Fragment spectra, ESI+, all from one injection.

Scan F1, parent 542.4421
- 57.070 → 17.9 (C4H9+)
- 67.055 → 13.3 (C5H7+)
- 71.086 → 29.7 (C5H11+)
- 74.097 → 10.1
- 81.070 → 31.2 (C6H9+)
- 83.086 → 10.1 (C6H11+)
- 85.101 → 14.1 (C6H13+)
- 89.060 → 9.7
- 95.086 → 43.1 (C7H11+)
- 99.081 → 16.7 (C6H11O+)
- 135.117 → 9.4 (C10H15+)
- 147.117 → 15.2 (C11H15+)
- 155.143 → 12.0 (C10H19O+)
- 229.180 → 100.0 (C13H25O3+)
- 230.183 → 14.6
- 257.211 → 9.1 (C15H29O3+)
- 279.233 → 9.7 (C18H31O2+)
- 285.243 → 15.4 (C17H33O3+)
ID: Composition C31H60NO6+; not identified further. Class: Glycerolipids. (p = 0.99). tR 7.2 min.

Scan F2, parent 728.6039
- 81.070 → 4.1 (C6H9+)
- 95.086 → 4.8 (C7H11+)
- 184.073 → 19.7
- 252.269 → 7.4 (C17H34N+)
- 264.269 → 100.0 (C18H34N+)
- 265.272 → 17.3
- 282.280 → 8.2 (C18H36NO+)
ID: HexCer 18:1;O2/18:0, C42H81NO8, [M+H]+; hexosylceramide by its class-specific fragments. tR 7.0 min.

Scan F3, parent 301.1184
- 57.070 → 14.6 (C4H9+)
- 91.890 → 6.1
- 91.892 → 23.5
- 106.065 → 36.1 (C7H8N+ (C9H9NO4 lost))
- 117.914 → 5.9
- 150.055 → 100.0 (C8H8NO2+ (C8H9NO2 lost))
- 151.059 → 8.9
- 153.203 → 6.6
- 164.071 → 27.5 (C9H10NO2+ (C7H7NO2 lost))
- 236.254 → 5.5
- 239.065 → 5.8
- 278.951 → 6.0
ID: Ion C16H17N2O4+, likely [M+H]+ of C16H16N2O4; structure open. (p = 0.94). tR 5.0 min.
Candidates for C16H16N2O4 [M+H]+, with the chance of each: 0.12 COC(=O)Nc1ccc(Cc2ccc(NC(=O)O)cc2)cc1 (in silico) | 0.88 something else

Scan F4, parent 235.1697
- 57.070 → 19.8 (C4H9+ (C11H14O2 lost))
- 73.029 → 16.8 (C3H5O2+ (C12H18 lost))
- 83.049 → 2.3 (C5H7O+ (C10H16O lost))
- 85.029 → 2.3 (C4H5O2+ (C11H18 lost))
- 90.977 → 3.3
- 91.890 → 2.3
- 91.893 → 2.6
- 111.044 → 5.9 (C6H7O2+ (C9H16 lost))
- 123.044 → 2.8 (C7H7O2+ (C8H16 lost))
- 127.039 → 2.8
- 179.107 → 26.5 (C11H15O2+ (C4H8 lost))
- 180.110 → 2.8
- 188.092 → 6.1
- 189.095 → 3.2
- 217.097 → 7.0
- 217.107 → 3.9
- 231.142 → 2.1
- 235.169 → 100.0 (C15H23O2+ (precursor))
ID: Composition C15H23O2+; not identified further. (p = 1.00). tR 5.2 min.
Candidates for C15H22O2 [M+H]+, with the chance of each: 0.26 3,5-Ditert-butyl-4-hydroxybenzaldehyde, CC(C)(C)c1cc(C=O)cc(C(C)(C)C)c1O | 0.17 Petasol, C=C(C)C1CC2(C)C(=CC1=O)CCC(O)C2C | 0.08 3,5-Di-tert-butylsalicylaldehyde, CC(C)(C)c1cc(C=O)c(O)c(C(C)(C)C)c1 | 0.49 something else

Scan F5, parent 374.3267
- 55.055 → 26.6 (C4H7+)
- 67.055 → 28.9 (C5H7+)
- 69.070 → 34.7 (C5H9+)
- 81.070 → 63.8 (C6H9+)
- 83.086 → 49.0 (C6H11+)
- 91.892 → 27.8
- 93.070 → 28.6 (C7H9+)
- 95.086 → 65.8 (C7H11+)
- 97.101 → 35.1 (C7H13+)
- 107.086 → 31.3 (C8H11+)
- 109.101 → 48.5 (C8H13+)
- 121.101 → 69.5 (C9H13+)
- 135.117 → 56.2 (C10H15+)
- 247.242 → 79.6 (C18H31+ (C3H13NO4 lost))
- 265.253 → 100.0 (C18H33O+ (C3H11NO3 lost))
- 266.256 → 20.9
- 335.167 → 50.5
- 339.290 → 95.8 (C21H39O3+ (H2O + NH3 lost))
ID: Composition C21H44NO4+; not identified further. (p = 1.00). tR 6.5 min.

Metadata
Organism: Homo sapiens
Instrument: Q Exactive
This injection: material: human milk
Repository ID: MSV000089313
